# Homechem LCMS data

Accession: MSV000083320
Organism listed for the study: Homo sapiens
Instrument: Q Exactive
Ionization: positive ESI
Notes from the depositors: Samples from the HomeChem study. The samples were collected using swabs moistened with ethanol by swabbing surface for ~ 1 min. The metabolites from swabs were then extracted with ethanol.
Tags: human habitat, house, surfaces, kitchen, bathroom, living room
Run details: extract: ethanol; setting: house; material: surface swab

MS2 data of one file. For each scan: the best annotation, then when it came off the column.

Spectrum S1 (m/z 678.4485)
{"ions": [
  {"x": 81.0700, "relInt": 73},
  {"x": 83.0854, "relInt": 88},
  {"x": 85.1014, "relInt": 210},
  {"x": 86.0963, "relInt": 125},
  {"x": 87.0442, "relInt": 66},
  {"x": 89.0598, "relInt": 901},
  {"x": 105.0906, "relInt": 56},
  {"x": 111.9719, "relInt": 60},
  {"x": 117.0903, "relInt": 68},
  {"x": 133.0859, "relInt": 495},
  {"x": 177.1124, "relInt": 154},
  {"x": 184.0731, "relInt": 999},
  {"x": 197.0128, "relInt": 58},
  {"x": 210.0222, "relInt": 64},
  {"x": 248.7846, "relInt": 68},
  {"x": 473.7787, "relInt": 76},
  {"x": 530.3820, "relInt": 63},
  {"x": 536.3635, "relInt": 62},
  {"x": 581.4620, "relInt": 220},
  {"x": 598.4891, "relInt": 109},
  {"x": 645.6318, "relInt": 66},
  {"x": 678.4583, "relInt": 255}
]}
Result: [M+H]+ of PC O-30:7, C38H64NO7P (rule-based lipid annotation). Only the total of carbons and double bonds is known. tR 7.6 min.
Annotated peaks: 184.0731 C5H15NO4P+ | 117.0903 C6H13O2+ | 105.0906 C5H13O2+ | 87.0442 C4H7O2+ | 86.0963 C5H12N+ | 85.1014 C6H13+ | 83.0854 C6H11+ | 81.0700 C6H9+

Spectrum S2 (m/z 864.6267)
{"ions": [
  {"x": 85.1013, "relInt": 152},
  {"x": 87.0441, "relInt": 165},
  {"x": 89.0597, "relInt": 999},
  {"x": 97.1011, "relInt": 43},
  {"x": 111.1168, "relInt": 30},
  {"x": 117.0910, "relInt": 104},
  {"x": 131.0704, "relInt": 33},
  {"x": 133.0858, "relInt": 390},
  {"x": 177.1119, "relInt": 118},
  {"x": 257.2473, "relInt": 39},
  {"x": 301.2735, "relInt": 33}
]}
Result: C42H90NO16+; most likely C42H86O16 as [M+NH4]+. No structure assigned. Class: Organooxygen compounds. tR 6.5 min.
Annotated peaks: 177.1119 C8H17O4+ | 133.0858 C6H13O3+ | 117.0910 C6H13O2+ | 97.1011 C7H13+ | 89.0597 C4H9O2+ | 87.0441 C4H7O2+ | 85.1013 C6H13+
Ranked candidates for C42H86O16 [M+NH4]+: CCCCCCCCCCCCOCCOCCOCCOCCOCCOCCOCCOCCOCCOCCOCCOCCOCCOCCOCCO, p=0.30 | none of these, p=0.70

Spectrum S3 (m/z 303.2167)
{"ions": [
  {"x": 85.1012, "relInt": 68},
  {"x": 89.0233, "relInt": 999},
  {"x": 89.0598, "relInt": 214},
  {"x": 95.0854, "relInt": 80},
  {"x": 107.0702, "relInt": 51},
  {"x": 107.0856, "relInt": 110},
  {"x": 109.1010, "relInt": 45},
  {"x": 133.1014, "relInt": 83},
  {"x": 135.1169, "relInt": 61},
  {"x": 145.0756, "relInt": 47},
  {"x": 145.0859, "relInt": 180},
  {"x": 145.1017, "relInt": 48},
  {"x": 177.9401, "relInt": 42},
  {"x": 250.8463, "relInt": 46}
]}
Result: C16H31O5+; most likely C16H30O5 as [M+H]+. No structure assigned. tR 6.7 min.
Annotated peaks: 145.1017 C11H13+ | 145.0859 C7H13O3+ | 135.1169 C10H15+ | 133.1014 C10H13+ | 109.1010 C8H13+ | 107.0856 C8H11+ | 107.0702 C4H11O3+ | 95.0854 C7H11+ | 89.0598 C4H9O2+ | 89.0233 C3H5O3+ | 85.1012 C6H13+

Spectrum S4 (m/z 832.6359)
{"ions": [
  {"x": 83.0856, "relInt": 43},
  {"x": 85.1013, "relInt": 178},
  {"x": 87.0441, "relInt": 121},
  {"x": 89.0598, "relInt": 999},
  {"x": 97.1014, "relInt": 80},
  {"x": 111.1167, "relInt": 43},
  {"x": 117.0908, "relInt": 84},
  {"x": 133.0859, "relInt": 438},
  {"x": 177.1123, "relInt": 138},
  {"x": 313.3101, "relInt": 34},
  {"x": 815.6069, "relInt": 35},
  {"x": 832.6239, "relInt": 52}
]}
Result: C42H90NO14+; most likely C42H86O14 as [M+NH4]+. No structure assigned. tR 7.7 min.
Annotated peaks: 177.1123 C8H17O4+ | 133.0859 C6H13O3+ | 117.0908 C6H13O2+ | 111.1167 C8H15+ | 97.1014 C7H13+ | 89.0598 C4H9O2+ | 87.0441 C4H7O2+ | 85.1013 C6H13+ | 83.0856 C6H11+
Ranked candidates for C42H86O14 [M+NH4]+: CCCCCCCCCCCCCCCCOCCOCCOCCOCCOCCOCCOCCOCCOCCOCCOCCOCCOCCO, p=0.30 | none of these, p=0.70

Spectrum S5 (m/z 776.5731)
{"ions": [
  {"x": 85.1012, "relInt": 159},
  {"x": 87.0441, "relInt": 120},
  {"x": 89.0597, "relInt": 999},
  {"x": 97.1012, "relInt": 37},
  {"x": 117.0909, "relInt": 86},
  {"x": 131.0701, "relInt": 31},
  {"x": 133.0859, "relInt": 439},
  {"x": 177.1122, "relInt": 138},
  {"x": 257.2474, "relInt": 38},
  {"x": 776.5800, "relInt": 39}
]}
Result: C38H82NO14+; most likely C38H78O14 as [M+NH4]+. No structure assigned. Class: Organooxygen compounds. tR 6.5 min.
Annotated peaks: 776.5800 C38H82NO14+ (precursor) | 177.1122 C8H17O4+ | 133.0859 C6H13O3+ | 117.0909 C6H13O2+ | 89.0597 C4H9O2+ | 87.0441 C4H7O2+ | 85.1012 C6H13+
Ranked candidates for C38H78O14 [M+NH4]+: CCCCCCCCCCCCOCCOCCOCCOCCOCCOCCOCCOCCOCCOCCOCCOCCOCCO, p=0.30 | none of these, p=0.70

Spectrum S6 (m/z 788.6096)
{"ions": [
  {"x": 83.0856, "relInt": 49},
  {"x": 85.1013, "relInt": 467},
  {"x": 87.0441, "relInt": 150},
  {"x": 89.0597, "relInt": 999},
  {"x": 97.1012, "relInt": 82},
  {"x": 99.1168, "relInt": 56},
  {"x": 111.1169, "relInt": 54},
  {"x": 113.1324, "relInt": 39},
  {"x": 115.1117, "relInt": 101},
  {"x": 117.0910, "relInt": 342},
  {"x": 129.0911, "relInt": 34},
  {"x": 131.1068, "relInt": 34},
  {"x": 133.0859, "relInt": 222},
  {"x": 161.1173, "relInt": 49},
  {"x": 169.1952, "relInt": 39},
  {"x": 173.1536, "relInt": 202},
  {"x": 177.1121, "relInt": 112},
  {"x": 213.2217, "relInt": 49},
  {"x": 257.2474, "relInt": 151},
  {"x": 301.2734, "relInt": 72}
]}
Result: C40H86NO13+; most likely C40H82O13 as [M+NH4]+. No structure assigned. Class: Organooxygen compounds. tR 7.4 min.
Annotated peaks: 301.2734 C18H37O3+ | 257.2474 C16H33O2+ | 213.2217 C14H29O+ | 177.1121 C8H17O4+ | 173.1536 C10H21O2+ | 161.1173 C8H17O3+ | 133.0859 C6H13O3+ | 117.0910 C6H13O2+ | 115.1117 C7H15O+ | 111.1169 C8H15+ | 99.1168 C7H15+ | 97.1012 C7H13+ | 89.0597 C4H9O2+ | 87.0441 C4H7O2+ | 85.1013 C6H13+ | 83.0856 C6H11+

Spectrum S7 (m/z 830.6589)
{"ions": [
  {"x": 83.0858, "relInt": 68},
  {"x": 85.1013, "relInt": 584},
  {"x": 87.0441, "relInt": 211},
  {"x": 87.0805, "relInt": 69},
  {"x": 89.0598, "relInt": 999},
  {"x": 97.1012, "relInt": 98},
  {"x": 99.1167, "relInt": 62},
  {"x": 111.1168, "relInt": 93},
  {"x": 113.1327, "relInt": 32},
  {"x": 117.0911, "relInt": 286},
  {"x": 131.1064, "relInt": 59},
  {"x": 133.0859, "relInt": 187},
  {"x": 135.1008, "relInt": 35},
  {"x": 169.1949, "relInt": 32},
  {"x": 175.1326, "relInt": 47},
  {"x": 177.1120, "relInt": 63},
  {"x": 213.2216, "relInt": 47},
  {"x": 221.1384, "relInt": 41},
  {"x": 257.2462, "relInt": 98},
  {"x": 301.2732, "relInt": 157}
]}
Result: C43H92NO13+; most likely C43H88O13 as [M+NH4]+. No structure assigned. Class: Organooxygen compounds. tR 8.1 min.
Annotated peaks: 301.2732 C18H37O3+ | 221.1384 C10H21O5+ | 213.2216 C14H29O+ | 177.1120 C8H17O4+ | 175.1326 C9H19O3+ | 133.0859 C6H13O3+ | 131.1064 C7H15O2+ | 117.0911 C6H13O2+ | 111.1168 C8H15+ | 99.1167 C7H15+ | 97.1012 C7H13+ | 89.0598 C4H9O2+ | 87.0805 C5H11O+ | 87.0441 C4H7O2+ | 85.1013 C6H13+ | 83.0858 C6H11+

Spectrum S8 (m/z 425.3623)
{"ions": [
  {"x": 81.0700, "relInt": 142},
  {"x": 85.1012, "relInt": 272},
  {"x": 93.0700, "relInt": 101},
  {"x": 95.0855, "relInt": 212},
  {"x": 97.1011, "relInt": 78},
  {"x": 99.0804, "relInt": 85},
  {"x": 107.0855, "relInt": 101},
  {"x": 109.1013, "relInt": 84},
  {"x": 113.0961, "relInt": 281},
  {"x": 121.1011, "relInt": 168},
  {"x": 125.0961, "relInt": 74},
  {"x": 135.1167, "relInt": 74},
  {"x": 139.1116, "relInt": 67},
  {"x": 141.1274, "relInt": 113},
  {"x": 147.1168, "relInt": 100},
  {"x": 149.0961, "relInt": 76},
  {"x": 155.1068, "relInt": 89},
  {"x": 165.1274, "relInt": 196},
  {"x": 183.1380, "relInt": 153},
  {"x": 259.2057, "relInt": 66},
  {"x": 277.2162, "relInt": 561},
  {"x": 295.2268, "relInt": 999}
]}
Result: Level 4: C26H48O4 | [M+H]+. tR 7.3 min.
Annotated peaks: 295.2268 C18H31O3+ | 183.1380 C11H19O2+ | 165.1274 C11H17O+ | 155.1068 C9H15O2+ | 149.0961 C10H13O+ | 147.1168 C11H15+ | 141.1274 C9H17O+ | 139.1116 C9H15O+ | 135.1167 C10H15+ | 125.0961 C8H13O+ | 121.1011 C9H13+ | 113.0961 C7H13O+ | 109.1013 C8H13+ | 107.0855 C8H11+ | 99.0804 C6H11O+ | 97.1011 C7H13+ | 95.0855 C7H11+ | 93.0700 C7H9+ | 85.1012 C6H13+ | 81.0700 C6H9+

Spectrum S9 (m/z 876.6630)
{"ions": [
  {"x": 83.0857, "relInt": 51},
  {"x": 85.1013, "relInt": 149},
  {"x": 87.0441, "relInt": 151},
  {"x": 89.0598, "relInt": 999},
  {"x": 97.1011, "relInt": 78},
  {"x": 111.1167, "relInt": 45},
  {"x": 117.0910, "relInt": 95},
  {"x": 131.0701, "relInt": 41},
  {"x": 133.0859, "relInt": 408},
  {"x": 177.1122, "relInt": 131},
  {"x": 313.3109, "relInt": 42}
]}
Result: C44H94NO15+; most likely C44H90O15 as [M+NH4]+. No structure assigned. Class: Organooxygen compounds. tR 7.7 min.
Annotated peaks: 313.3109 C20H41O2+ | 177.1122 C8H17O4+ | 133.0859 C6H13O3+ | 131.0701 C6H11O3+ | 117.0910 C6H13O2+ | 111.1167 C8H15+ | 97.1011 C7H13+ | 89.0598 C4H9O2+ | 87.0441 C4H7O2+ | 85.1013 C6H13+ | 83.0857 C6H11+
Ranked candidates for C44H90O15 [M+NH4]+: CCCCCCCCCCCCCCCCOCCOCCOCCOCCOCCOCCOCCOCCOCCOCCOCCOCCOCCOCCO, p=0.43 | none of these, p=0.57

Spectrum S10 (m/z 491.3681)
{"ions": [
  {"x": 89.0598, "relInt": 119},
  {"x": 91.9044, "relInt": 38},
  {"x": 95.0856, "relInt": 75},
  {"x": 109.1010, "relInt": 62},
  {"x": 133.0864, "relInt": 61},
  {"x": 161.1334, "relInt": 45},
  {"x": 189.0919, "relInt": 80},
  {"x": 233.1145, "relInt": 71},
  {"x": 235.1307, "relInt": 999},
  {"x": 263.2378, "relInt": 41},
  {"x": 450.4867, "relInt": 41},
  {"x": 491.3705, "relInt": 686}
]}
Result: C28H52NaO5+; most likely C28H52O5 as [M+Na]+. No structure assigned. tR 8.2 min.
Annotated peaks: 491.3705 C28H52NaO5+ (precursor) | 263.2378 C18H31O+ | 235.1307 C12H20NaO3+ | 233.1145 C12H18NaO3+ | 189.0919 C12H13O2+ | 161.1334 C12H17+ | 109.1010 C8H13+ | 95.0856 C7H11+

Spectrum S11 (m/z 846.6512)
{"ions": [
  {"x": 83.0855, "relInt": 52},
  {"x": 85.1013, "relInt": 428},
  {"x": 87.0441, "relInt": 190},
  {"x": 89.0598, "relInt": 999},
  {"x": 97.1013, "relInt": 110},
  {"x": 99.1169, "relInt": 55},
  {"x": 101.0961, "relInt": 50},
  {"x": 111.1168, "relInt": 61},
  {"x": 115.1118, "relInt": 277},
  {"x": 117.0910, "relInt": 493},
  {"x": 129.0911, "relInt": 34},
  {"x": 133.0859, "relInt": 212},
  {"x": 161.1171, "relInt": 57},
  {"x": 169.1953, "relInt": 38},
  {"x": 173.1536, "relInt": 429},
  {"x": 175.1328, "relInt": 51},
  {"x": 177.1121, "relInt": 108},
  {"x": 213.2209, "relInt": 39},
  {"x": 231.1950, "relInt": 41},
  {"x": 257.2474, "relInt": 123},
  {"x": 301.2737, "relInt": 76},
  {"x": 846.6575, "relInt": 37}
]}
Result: C43H92NO14+; most likely C43H88O14 as [M+NH4]+. No structure assigned. tR 7.6 min.
Annotated peaks: 846.6575 C43H92NO14+ (precursor) | 301.2737 C18H37O3+ | 257.2474 C16H33O2+ | 231.1950 C13H27O3+ | 177.1121 C8H17O4+ | 175.1328 C9H19O3+ | 173.1536 C10H21O2+ | 161.1171 C8H17O3+ | 133.0859 C6H13O3+ | 117.0910 C6H13O2+ | 115.1118 C7H15O+ | 111.1168 C8H15+ | 101.0961 C6H13O+ | 99.1169 C7H15+ | 97.1013 C7H13+ | 89.0598 C4H9O2+ | 87.0441 C4H7O2+ | 85.1013 C6H13+ | 83.0855 C6H11+

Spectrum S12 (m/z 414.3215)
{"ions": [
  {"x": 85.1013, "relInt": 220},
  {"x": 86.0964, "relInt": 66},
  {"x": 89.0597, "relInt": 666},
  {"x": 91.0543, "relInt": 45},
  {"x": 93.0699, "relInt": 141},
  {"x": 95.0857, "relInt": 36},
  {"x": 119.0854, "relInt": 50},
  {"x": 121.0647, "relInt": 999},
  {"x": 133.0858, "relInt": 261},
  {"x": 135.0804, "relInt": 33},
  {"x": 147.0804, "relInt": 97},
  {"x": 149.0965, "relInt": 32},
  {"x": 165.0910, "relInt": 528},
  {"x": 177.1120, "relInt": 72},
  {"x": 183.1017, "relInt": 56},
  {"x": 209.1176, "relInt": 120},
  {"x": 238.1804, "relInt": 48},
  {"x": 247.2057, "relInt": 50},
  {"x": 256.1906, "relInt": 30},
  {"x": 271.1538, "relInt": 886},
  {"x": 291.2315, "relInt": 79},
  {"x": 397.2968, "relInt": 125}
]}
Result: The ion is C23H44NO5+. tR 6.5 min.
Annotated peaks: 271.1538 C14H23O5+ | 238.1804 C14H24NO2+ | 209.1176 C12H17O3+ | 183.1017 C10H15O3+ | 165.0910 C10H13O2+ | 147.0804 C10H11O+ | 121.0647 C8H9O+ | 119.0854 C9H11+ | 93.0699 C7H9+ | 91.0543 C7H7+ | 85.1013 C6H13+

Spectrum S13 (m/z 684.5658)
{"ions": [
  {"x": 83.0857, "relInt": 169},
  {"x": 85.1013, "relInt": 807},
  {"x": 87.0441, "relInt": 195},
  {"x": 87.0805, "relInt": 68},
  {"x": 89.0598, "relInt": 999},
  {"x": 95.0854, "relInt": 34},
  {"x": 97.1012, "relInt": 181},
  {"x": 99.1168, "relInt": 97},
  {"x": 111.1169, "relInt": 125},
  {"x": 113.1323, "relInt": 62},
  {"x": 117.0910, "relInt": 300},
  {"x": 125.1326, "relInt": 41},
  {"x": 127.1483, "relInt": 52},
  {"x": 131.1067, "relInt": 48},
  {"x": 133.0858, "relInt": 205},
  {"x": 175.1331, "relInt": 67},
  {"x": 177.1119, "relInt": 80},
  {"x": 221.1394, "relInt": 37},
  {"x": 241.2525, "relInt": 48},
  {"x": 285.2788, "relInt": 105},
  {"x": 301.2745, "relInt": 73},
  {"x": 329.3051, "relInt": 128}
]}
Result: C36H78NO10+; most likely C36H74O10 as [M+NH4]+. No structure assigned. tR 8.1 min.
Annotated peaks: 329.3051 C20H41O3+ | 301.2745 C18H37O3+ | 285.2788 C18H37O2+ | 241.2525 C16H33O+ | 175.1331 C9H19O3+ | 131.1067 C7H15O2+ | 127.1483 C9H19+ | 125.1326 C9H17+ | 117.0910 C6H13O2+ | 113.1323 C8H17+ | 111.1169 C8H15+ | 99.1168 C7H15+ | 97.1012 C7H13+ | 87.0805 C5H11O+ | 87.0441 C4H7O2+ | 85.1013 C6H13+ | 83.0857 C6H11+

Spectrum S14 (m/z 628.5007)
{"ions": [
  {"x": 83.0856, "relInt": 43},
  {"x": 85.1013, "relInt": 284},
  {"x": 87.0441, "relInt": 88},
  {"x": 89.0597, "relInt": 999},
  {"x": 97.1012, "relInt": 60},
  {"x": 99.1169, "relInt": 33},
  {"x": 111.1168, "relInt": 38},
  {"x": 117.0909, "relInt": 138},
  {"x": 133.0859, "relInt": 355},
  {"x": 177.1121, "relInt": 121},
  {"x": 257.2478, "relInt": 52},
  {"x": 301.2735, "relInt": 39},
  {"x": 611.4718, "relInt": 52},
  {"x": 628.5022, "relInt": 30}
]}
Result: The ion is C32H70NO10+. Class: Organooxygen compounds. tR 7.0 min.
Annotated peaks: 628.5022 C32H70NO10+ (precursor) | 611.4718 C32H67O10+ loss of NH3 | 257.2478 C16H33O2+ | 177.1121 C8H17O4+ | 133.0859 C6H13O3+ | 117.0909 C6H13O2+ | 97.1012 C7H13+ | 89.0597 C4H9O2+ | 87.0441 C4H7O2+ | 85.1013 C6H13+ | 83.0856 C6H11+

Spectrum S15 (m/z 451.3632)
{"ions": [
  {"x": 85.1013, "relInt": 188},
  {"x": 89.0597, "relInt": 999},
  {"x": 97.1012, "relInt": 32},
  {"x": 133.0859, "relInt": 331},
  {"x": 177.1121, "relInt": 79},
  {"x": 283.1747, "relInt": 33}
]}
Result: The ion is C24H51O7+. Class: Organooxygen compounds. tR 6.6 min.
Annotated peaks: 85.1013 C6H13+

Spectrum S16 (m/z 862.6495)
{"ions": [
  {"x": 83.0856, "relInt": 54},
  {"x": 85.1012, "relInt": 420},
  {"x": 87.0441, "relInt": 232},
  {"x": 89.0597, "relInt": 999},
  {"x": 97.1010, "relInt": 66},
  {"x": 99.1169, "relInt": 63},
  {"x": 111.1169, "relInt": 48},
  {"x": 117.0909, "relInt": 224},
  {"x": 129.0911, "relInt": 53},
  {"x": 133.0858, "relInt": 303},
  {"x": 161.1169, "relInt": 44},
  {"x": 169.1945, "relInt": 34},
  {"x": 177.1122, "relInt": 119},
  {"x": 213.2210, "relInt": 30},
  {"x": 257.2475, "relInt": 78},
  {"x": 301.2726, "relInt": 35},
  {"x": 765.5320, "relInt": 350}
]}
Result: C43H92NO15+; most likely C43H88O15 as [M+NH4]+. No structure assigned. tR 7.1 min.
Annotated peaks: 257.2475 C16H33O2+ | 177.1122 C8H17O4+ | 161.1169 C8H17O3+ | 133.0858 C6H13O3+ | 129.0911 C7H13O2+ | 117.0909 C6H13O2+ | 111.1169 C8H15+ | 99.1169 C7H15+ | 97.1010 C7H13+ | 89.0597 C4H9O2+ | 87.0441 C4H7O2+ | 85.1012 C6H13+ | 83.0856 C6H11+
Ranked candidates for C43H88O15 [M+NH4]+: CCCCCCCCCCCCCCCOCCOCCOCCOCCOCCOCCOCCOCCOCCOCCOCCOCCOCCOCCO, p=0.30 | none of these, p=0.70

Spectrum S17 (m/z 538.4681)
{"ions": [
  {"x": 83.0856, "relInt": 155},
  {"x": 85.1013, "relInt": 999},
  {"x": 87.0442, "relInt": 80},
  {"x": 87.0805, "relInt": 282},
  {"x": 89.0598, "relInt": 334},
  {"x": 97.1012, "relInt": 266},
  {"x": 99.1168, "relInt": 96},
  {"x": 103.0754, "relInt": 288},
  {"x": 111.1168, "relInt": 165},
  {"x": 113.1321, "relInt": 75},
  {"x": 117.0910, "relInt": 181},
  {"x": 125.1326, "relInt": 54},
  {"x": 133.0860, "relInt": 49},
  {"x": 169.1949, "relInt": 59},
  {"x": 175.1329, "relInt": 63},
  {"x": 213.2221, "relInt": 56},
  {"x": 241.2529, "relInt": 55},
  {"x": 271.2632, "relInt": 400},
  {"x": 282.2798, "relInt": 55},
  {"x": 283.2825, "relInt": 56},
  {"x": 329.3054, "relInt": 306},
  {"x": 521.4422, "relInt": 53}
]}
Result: C29H64NO7+; most likely C29H60O7 as [M+NH4]+. No structure assigned. Class: Organooxygen compounds. tR 8.0 min.
Annotated peaks: 521.4422 C29H61O7+ loss of NH3 | 282.2798 C18H36NO+ | 271.2632 C17H35O2+ | 241.2529 C16H33O+ | 213.2221 C14H29O+ | 175.1329 C9H19O3+ | 169.1949 C12H25+ | 125.1326 C9H17+ | 117.0910 C6H13O2+ | 113.1321 C8H17+ | 111.1168 C8H15+ | 103.0754 C5H11O2+ | 99.1168 C7H15+ | 97.1012 C7H13+ | 87.0805 C5H11O+ | 87.0442 C4H7O2+ | 85.1013 C6H13+ | 83.0856 C6H11+

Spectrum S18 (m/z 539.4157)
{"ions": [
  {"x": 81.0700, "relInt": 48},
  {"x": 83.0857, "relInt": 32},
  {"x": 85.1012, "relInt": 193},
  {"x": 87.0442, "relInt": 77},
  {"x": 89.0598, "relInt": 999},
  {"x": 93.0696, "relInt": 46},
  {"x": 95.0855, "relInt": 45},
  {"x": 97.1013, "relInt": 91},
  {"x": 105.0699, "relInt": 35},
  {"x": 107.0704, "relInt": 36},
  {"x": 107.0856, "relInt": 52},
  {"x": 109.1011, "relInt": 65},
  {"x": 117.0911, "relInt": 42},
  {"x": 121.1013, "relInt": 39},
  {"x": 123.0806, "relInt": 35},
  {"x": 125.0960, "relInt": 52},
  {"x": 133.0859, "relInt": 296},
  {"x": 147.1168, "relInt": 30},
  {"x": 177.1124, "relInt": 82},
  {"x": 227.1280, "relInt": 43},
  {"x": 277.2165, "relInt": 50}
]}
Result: The ion is C28H59O9+. tR 6.6 min.
Annotated peaks: 277.2165 C18H29O2+ | 227.1280 C12H19O4+ | 177.1124 C8H17O4+ | 133.0859 C6H13O3+ | 125.0960 C8H13O+ | 117.0911 C6H13O2+ | 109.1011 C8H13+ | 107.0856 C8H11+ | 97.1013 C7H13+ | 95.0855 C7H11+ | 93.0696 C7H9+ | 89.0598 C4H9O2+ | 87.0442 C4H7O2+ | 85.1012 C6H13+ | 81.0700 C6H9+
